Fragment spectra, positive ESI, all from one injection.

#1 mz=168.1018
[82.0655,716] C5H8N+ loss of C4H6O2,[94.0652,1697] C6H8N+ loss of C3H6O2
[115.0540,1411] C9H7+ loss of 2 H2O + NH3,[122.0601,5972] C7H8NO+ loss of C2H6O
[122.0965,1034] C8H12N+ loss of CH2O2,[123.0634,474]
[150.0913,10000] C9H12NO+ loss of H2O,[151.0945,1011]
[168.1020,7358] C9H14NO2+ precursor
Interpretation: C9H14NO2+; most likely C9H13NO2 as [M+H]+. No structure assigned. Class: Pyridines and derivatives. (p = 0.97). It comes off at 3.9 min.

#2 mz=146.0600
[91.0545,7246] C7H7+ loss of C2HNO,[117.0571,3147] C8H7N+•
[118.0653,10000] C8H8N+ loss of CO,[119.0697,1013]
[128.0497,878] C9H6N+ loss of H2O,[130.0653,483]
[146.0603,5439] C9H8NO+ precursor
Interpretation: Composition C9H8NO+; not identified further. (p = 1.00). It comes off at 4.0 min.

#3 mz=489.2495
[70.0651,812] C4H8N+,[120.0807,1345] C8H10N+
[154.0737,445],[217.1337,456] C13H17N2O+
[245.1283,10000] C14H17N2O2+,[246.1317,1554]
Interpretation: Composition C28H33N4O4+; not identified further. Class: Carboxylic acids and derivatives. (p = 1.00). It comes off at 4.1 min.

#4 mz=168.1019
[82.0652,545] C5H8N+ loss of C4H6O2,[94.0653,1203] C6H8N+ loss of C3H6O2
[122.0600,4785] C7H8NO+ loss of C2H6O,[122.0964,1044] C8H12N+ loss of CH2O2
[123.0634,453],[150.0914,10000] C9H12NO+ loss of H2O
[151.0944,1106],[168.1016,7871] C9H14NO2+ precursor
Interpretation: C9H14NO2+; most likely C9H13NO2 as [M+H]+. No structure assigned. Class: Pyridines and derivatives. (p = 0.97). It comes off at 4.1 min.

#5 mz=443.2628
[198.0530,1274] C10H9NNaO2+,[233.1261,10000] C11H18N2NaO2+
[234.1295,1090],[251.1366,1118] C11H20N2NaO3+ loss of C11H16N2O
[267.1109,950] C14H16N2NaO2+ loss of C8H20N2O2
Interpretation: Composition C22H36N4NaO4+; not identified further. (p = 0.97). It comes off at 4.1 min.

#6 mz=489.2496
[70.0652,838] C4H8N+,[120.0808,1399] C8H10N+
[154.0736,445],[217.1334,474] C13H17N2O+
[245.1283,10000] C14H17N2O2+,[246.1316,1541]
Interpretation: Composition C28H33N4O4+; not identified further. Class: Carboxylic acids and derivatives. (p = 1.00). It comes off at 4.1 min.

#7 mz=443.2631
[198.0530,2437] C10H9NNaO2+,[199.0562,471]
[233.1261,10000] C11H18N2NaO2+,[234.1293,854]
[245.1279,592] C14H17N2O2+ loss of C8H19N2NaO2,[251.1366,1281] C11H20N2NaO3+ loss of C11H16N2O
[267.1103,1970]
Interpretation: Composition C22H36N4NaO4+; not identified further. (p = 0.97). It comes off at 4.1 min.

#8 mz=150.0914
[82.0649,671] C5H8N+ loss of C4H4O,[94.0651,1294] C6H8N+ loss of C3H4O
[110.0607,472] C6H8NO+ loss of C3H4,[122.0602,2932] C7H8NO+ loss of C2H4
[122.0961,641] C8H12N+ loss of CO,[130.0661,417]
[150.0915,10000] C9H12NO+ precursor
Interpretation: Composition C9H12NO+; not identified further. (p = 0.99). It comes off at 4.1 min.

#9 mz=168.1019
[82.0653,469] C5H8N+ loss of C4H6O2,[94.0653,1315] C6H8N+ loss of C3H6O2
[122.0599,5161] C7H8NO+ loss of C2H6O,[122.0964,1043] C8H12N+ loss of CH2O2
[123.0633,500],[150.0914,10000] C9H12NO+ loss of H2O
[151.0945,1119],[168.1020,8105] C9H14NO2+ precursor
Interpretation: C9H14NO2+; most likely C9H13NO2 as [M+H]+. No structure assigned. Class: Pyridines and derivatives. (p = 0.97). It comes off at 4.1 min.

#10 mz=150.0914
[82.0655,618] C5H8N+ loss of C4H4O,[94.0655,1362] C6H8N+ loss of C3H4O
[106.0659,470] C7H8N+ loss of C2H4O,[110.0597,764] C6H8NO+ loss of C3H4
[122.0599,3247] C7H8NO+ loss of C2H4,[122.0966,629] C8H12N+ loss of CO
[148.0744,541],[150.0917,10000] C9H12NO+ precursor
Interpretation: Composition C9H12NO+; not identified further. (p = 0.99). It comes off at 4.1 min.

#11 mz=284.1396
[130.0651,10000] C9H8N+ loss of C7H10N2O2,[131.0681,732]
[132.0804,542] C9H10N+ loss of C7H8N2O2,[167.0599,434] C11H7N2+ loss of C5H11NO2
[170.0610,423] C11H8NO+ loss of C5H10N2O,[211.0869,402] C13H11N2O+ loss of C3H7NO
[284.1392,2463] C16H18N3O2+ precursor
Interpretation: [M+H]+ of C16H17N3O2: cyclo(L-Trp-L-Pro), O=C1NC(Cc2c[nH]c3ccccc23)C(=O)N2CCCC12, or an isomer much like it. Class: Carboxylic acids and derivatives. (p = 0.98). It comes off at 4.2 min.
Ranked candidates for C16H17N3O2 [M+H]+: cyclo(L-Trp-L-Pro), O=C1NC(Cc2c[nH]c3ccccc23)C(=O)N2CCCC12 (0.98) | something else (0.02)

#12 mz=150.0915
[82.0655,541] C5H8N+ loss of C4H4O,[94.0653,1394] C6H8N+ loss of C3H4O
[103.0538,343] C8H7+ loss of CH5NO,[110.0602,679] C6H8NO+ loss of C3H4
[122.0604,3193] C7H8NO+ loss of C2H4,[122.0961,721] C8H12N+ loss of CO
[130.0654,429],[148.0754,382]
[150.0912,10000] C9H12NO+ precursor
Interpretation: Composition C9H12NO+; not identified further. (p = 0.99). It comes off at 4.2 min.

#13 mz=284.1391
[130.0651,10000] C9H8N+ loss of C7H10N2O2,[131.0689,966]
[132.0804,462] C9H10N+ loss of C7H8N2O2,[170.0599,423] C11H8NO+ loss of C5H10N2O
[284.1391,2499] C16H18N3O2+ precursor
Interpretation: [M+H]+ of C16H17N3O2: cyclo(L-Trp-L-Pro), O=C1NC(Cc2c[nH]c3ccccc23)C(=O)N2CCCC12, or an isomer much like it. Class: Carboxylic acids and derivatives. (p = 0.98). It comes off at 4.2 min.
Ranked candidates for C16H17N3O2 [M+H]+: cyclo(L-Trp-L-Pro), O=C1NC(Cc2c[nH]c3ccccc23)C(=O)N2CCCC12 (0.98) | something else (0.02)

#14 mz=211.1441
[70.0652,2666] C4H8N+ loss of C7H11NO2,[72.0443,545] C3H6NO+ loss of C8H13NO
[80.0492,122] C5H6N+ loss of C6H13NO2,[86.0965,1134] C5H12N+ loss of C6H7NO2
[98.0601,1533] C5H8NO+ loss of C6H11NO,[99.0639,113]
[114.0913,794] C6H12NO+ loss of C5H7NO,[121.0763,559] C7H9N2+ loss of C4H10O2
[122.0837,773] C7H10N2+•,[123.0912,549] C7H11N2+ loss of C4H8O2
[127.0865,126] C6H11N2O+ loss of C5H8O,[135.0905,183] C8H11N2+ loss of C3H8O2
[136.0987,123],[138.1276,825] C9H16N+ loss of C2H3NO2
[140.0499,210],[149.1071,361] C9H13N2+ loss of C2H6O2
[150.1112,113],[154.0739,1002] C7H10N2O2+•
[155.1535,183] C9H19N2+ loss of C2O2,[163.1228,1161] C10H15N2+ loss of CH4O2
[164.1268,154],[167.0603,795]
[183.1488,684] C10H19N2O+ loss of CO,[184.1529,125]
[185.0709,244],[191.1177,830]
[192.1213,149],[194.1164,127] C11H16NO2+ loss of NH3
[195.0546,108],[195.0916,548]
[209.1285,1477],[211.1440,10000] C11H19N2O2+ precursor
Interpretation: Composition C11H19N2O2+; not identified further. Class: Carboxylic acids and derivatives. (p = 0.96). It comes off at 4.2 min.

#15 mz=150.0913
[82.0651,346] C5H8N+ loss of C4H4O,[93.0575,284] C6H7N+•
[94.0651,1311] C6H8N+ loss of C3H4O,[110.0602,371] C6H8NO+ loss of C3H4
[122.0599,2585] C7H8NO+ loss of C2H4,[122.0968,548] C8H12N+ loss of CO
[148.0752,406],[150.0912,10000] C9H12NO+ precursor
Interpretation: Composition C9H12NO+; not identified further. (p = 0.99). It comes off at 4.2 min.

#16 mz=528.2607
[130.0653,8472] C9H8N+,[131.0688,720]
[132.0799,490] C9H10N+,[170.0598,551] C11H8NO+
[245.1283,2266] C14H17N2O2+,[246.1311,410]
[283.1057,501],[284.0901,432]
[284.1390,10000] C16H18N3O2+,[285.1428,1829]
Interpretation: Composition C30H34N5O4+; not identified further. Class: Carboxylic acids and derivatives. (p = 0.96). It comes off at 4.3 min.

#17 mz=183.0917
[115.0543,2191] C9H7+ loss of C3H4N2,[116.0575,223]
[142.0652,559] C10H8N+ loss of C2H3N,[156.0806,98] C11H10N+ loss of HCN
[167.0611,135] C11H7N2+ loss of CH4,[168.0683,538] C11H8N2+•
[183.0916,10000] C12H11N2+ precursor
Interpretation: C12H10N2, seen as [M+H]+; assigned to Harman, Cc1nccc2c1[nH]c1ccccc12. Class: Harmala alkaloids. (p = 0.93). It comes off at 4.3 min.
Ranked candidates for C12H10N2 [M+H]+: Harman, Cc1nccc2c1[nH]c1ccccc12 (0.93) | something else (0.07)

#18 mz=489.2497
[70.0652,590] C4H8N+,[120.0808,1013] C8H10N+
[217.1335,401] C13H17N2O+,[245.1283,10000] C14H17N2O2+
[246.1314,1508]
Interpretation: Composition C28H33N4O4+; not identified further. Class: Carboxylic acids and derivatives. (p = 1.00). It comes off at 4.3 min.

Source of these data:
Species: Burkholderia
Instrument: impact
Preparation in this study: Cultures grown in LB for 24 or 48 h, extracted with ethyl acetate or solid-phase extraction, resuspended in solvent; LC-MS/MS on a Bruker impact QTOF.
Run details: extract: ethyl acetate; medium: LB; strain: Burkholderia cenocepacia K56-2; time: 48 h
Dataset: Burkholderia trimethoprim LB
Tags: Burkholderia, Trimethoprim
Accession: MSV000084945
